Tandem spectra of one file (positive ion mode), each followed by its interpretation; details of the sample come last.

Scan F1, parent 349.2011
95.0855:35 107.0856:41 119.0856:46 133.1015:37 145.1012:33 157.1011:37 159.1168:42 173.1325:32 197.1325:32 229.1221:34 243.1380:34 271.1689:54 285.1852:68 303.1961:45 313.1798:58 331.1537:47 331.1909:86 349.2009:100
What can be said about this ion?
Ion C20H29O5+, likely [M+H]+ of C20H28O5; structure open. Observed at 8.5 min.

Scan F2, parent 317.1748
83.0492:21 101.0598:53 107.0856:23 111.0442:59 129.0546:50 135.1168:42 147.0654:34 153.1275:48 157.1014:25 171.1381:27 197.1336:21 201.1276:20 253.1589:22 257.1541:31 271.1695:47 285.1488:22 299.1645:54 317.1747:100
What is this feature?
Composition C19H25O4+; not identified further. Observed at 8.5 min.

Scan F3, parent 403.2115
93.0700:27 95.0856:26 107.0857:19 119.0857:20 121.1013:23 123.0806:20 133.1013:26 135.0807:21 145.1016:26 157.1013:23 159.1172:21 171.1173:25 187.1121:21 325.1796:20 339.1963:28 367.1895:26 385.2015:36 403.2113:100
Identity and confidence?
Composition C23H31O6+; not identified further. Observed at 8.6 min.

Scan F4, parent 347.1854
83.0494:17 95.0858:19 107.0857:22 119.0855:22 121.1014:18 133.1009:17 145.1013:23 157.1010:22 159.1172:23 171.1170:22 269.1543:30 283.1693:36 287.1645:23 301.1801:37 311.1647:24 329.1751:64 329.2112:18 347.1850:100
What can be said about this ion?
Fragment formulas: 329.1751 C20H25O4+, 301.1801 C19H25O3+, 283.1693 C19H23O2+. Composition C20H27O5+; not identified further. Observed at 8.6 min.

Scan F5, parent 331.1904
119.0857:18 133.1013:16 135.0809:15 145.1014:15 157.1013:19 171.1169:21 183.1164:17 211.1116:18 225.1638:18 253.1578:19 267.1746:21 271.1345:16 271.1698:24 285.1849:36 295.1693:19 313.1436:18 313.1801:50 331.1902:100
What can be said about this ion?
Composition C20H27O4+; not identified further. Observed at 8.6 min.

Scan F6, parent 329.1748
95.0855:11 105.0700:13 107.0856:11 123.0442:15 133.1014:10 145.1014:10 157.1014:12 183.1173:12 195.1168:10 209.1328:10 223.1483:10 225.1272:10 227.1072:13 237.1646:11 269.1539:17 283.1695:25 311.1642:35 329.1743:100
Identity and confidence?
Composition C20H25O4+; not identified further. Observed at 8.7 min.

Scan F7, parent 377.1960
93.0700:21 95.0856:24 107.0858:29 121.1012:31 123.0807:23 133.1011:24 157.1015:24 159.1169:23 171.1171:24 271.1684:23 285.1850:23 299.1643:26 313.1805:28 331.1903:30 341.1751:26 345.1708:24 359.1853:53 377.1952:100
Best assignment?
Ion C21H29O6+, likely [M+H]+ of C21H28O6; structure open. Likely class: Prenol lipids. Observed at 8.7 min.
Possible structures for C21H28O6 [M+H]+ (probability): picrasin B, COC1=C(C)C2CC(=O)OC3CC4C(C)CC(O)C(=O)C4(C)C(C1=O)C32C, p=0.21 | COC1CC(C)C2CC3OC(=O)CC4C(C)=C(O)C(=O)C(C2(C)C1=O)C34C (in silico), p=0.04 | other, p=0.75

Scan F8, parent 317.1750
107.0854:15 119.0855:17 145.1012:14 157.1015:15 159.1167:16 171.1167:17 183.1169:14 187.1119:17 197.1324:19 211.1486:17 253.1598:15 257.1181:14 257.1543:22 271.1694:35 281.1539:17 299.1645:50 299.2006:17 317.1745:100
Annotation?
Fragment formulas: 299.1645 C19H23O3+, 271.1694 C18H23O2+, 257.1543 C17H21O2+. Composition C19H25O4+; not identified further. Observed at 8.7 min.

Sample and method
Acquired on: Q Exactive
Study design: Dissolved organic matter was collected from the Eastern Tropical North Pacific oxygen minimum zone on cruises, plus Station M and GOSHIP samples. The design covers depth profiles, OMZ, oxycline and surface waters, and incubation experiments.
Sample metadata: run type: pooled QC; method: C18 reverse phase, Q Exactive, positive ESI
Dataset: Lab ETNP 2017 and 2018
